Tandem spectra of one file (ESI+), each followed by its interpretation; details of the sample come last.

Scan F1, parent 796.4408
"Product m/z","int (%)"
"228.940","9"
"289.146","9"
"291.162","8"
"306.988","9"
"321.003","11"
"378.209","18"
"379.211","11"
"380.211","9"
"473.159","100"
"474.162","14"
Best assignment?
No confident match or formula. RT = 12.1 min

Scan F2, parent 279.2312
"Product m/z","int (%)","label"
"67.054","70","C5H7+"
"70.065","17",""
"81.070","100","C6H9+"
"95.085","94","C7H11+"
"109.101","54","C8H13+"
"121.101","17",""
"123.117","29","C9H15+"
"137.132","19","C10H17+"
"149.023","28",""
"279.230","60","C18H31O2+ precursor"
Which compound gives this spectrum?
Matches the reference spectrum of FA 18:2;O: C18H32O3, ion [M+H-H2O]+. RT = 12.2 min

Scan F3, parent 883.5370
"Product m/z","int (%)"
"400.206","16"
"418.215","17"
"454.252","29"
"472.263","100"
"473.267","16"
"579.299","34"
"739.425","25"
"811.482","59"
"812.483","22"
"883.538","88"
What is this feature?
No annotation. RT = 12.2 min

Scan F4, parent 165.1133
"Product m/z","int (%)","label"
"107.060","69","C6H7N2+ (C2H6N2 lost)"
"119.085","5",""
"124.087","23","C6H10N3+ (C2H3N lost)"
"142.967","5",""
"148.087","100","C8H10N3+ (NH3 lost)"
"149.091","5",""
"165.113","49","C8H13N4+ precursor"
What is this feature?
The ion is C8H13N4+. Confidence 1.00. RT = 12.1 min

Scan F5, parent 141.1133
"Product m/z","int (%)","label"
"58.065","3","C3H8N+ (C3H5N3 lost)"
"71.060","3","C3H7N2+ (C3H6N2 lost)"
"85.076","15","C4H9N2+ (C2H4N2 lost)"
"98.071","12","C4H8N3+ (C2H5N lost)"
"112.087","36","C5H10N3+ (CH3N lost)"
"113.090","1",""
"116.972","2",""
"118.967","4",""
"141.113","100","C6H13N4+ precursor"
What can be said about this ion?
Putatively Methenamine (C6H12N4, [M+H]+): C1N2CN3CN1CN(C2)C3. RT = 12.1 min

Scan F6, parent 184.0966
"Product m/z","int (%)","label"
"84.960","32",""
"111.044","87","C6H7O2+ (C3H7NO lost)"
"113.964","85",""
"114.965","52",""
"123.044","100","C7H7O2+ (C2H7NO lost)"
"125.060","58","C7H9O2+ (C2H5NO lost)"
"139.075","54","C8H11O2+ (CH3NO lost)"
"165.091","68",""
"167.070","35","C9H11O3+ (NH3 lost)"
"184.097","82","C9H14NO3+ precursor"
What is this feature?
The ion is C9H14NO3+. Confidence 0.99. RT = 12.5 min

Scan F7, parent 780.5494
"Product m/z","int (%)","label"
"81.070","6","C6H9+"
"86.096","35","C5H12N+"
"95.085","6","C7H11+"
"125.000","4",""
"146.982","64","C2H5NaO4P+"
"184.073","100",""
"575.502","6",""
"597.484","18",""
"721.475","12","C39H71NaO8P+ (C3H9N lost)"
"780.549","13","C42H80NNaO8P+ precursor"
Which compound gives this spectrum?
The ion is C42H80NNaO8P+. Class: Glycerophospholipids. Confidence 0.99. RT = 12.1 min

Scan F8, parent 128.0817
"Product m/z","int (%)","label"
"59.061","10","C2H7N2+ (C3H3NO lost)"
"71.060","100","C3H7N2+ (C2H3NO lost)"
"82.065","6",""
"87.055","5","C3H7N2O+ (C2H3N lost)"
"99.055","8","C4H7N2O+ (CH3N lost)"
"100.087","39","C4H10N3+ (CO lost)"
"128.082","52","C5H10N3O+ precursor"
What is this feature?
Likely formula C5H9N3O ([M+H]+, ion C5H10N3O+). Confidence 0.98. RT = 12.1 min

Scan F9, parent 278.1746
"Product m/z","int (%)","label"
"67.054","7","C5H7+"
"69.070","5","C5H9+"
"70.065","28","C4H8N+"
"81.070","9","C6H9+"
"93.070","6","C7H9+"
"95.085","11","C7H11+"
"109.101","5","C8H13+"
"140.034","18","C6H6NO3+"
"154.050","6","C7H8NO3+"
"278.175","100","C16H24NO3+ precursor"
Best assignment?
Likely formula C16H23NO3 ([M+H]+, ion C16H24NO3+). Confidence 0.96. RT = 12.1 min.
Candidates for C16H23NO3 [M+H]+, with the chance of each: Cordypyridone B, C=CC1(C)CC(C)CC(C)C1c1c(O)ccn(O)c1=O: 0.17; CC1CC(C)C2c3c(ccn(O)c3=O)OC(C)C2(C)C1: 0.08; Asperpyridone A, COn1ccc2c(c1=O)C1C(C)CC(C)CC1C(C)O2: 0.04; Hypocrellutin A, CC1CC(C)C2c3c(ccn(O)c3=O)OC(C)(C1)C2C: 0.04; Methyl pyridoxatin, C=CC1CC(C)CC(C)C1c1c(O)ccn(OC)c1=O: 0.03; something else: 0.64

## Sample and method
Organism: Alternaria
Acquired on: Q Exactive
Method: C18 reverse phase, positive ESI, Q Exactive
Time: 3 weeks
Extract: ethyl acetate
Material: fungal culture extract
Study: Chemical and Genetic Fungal Diversity
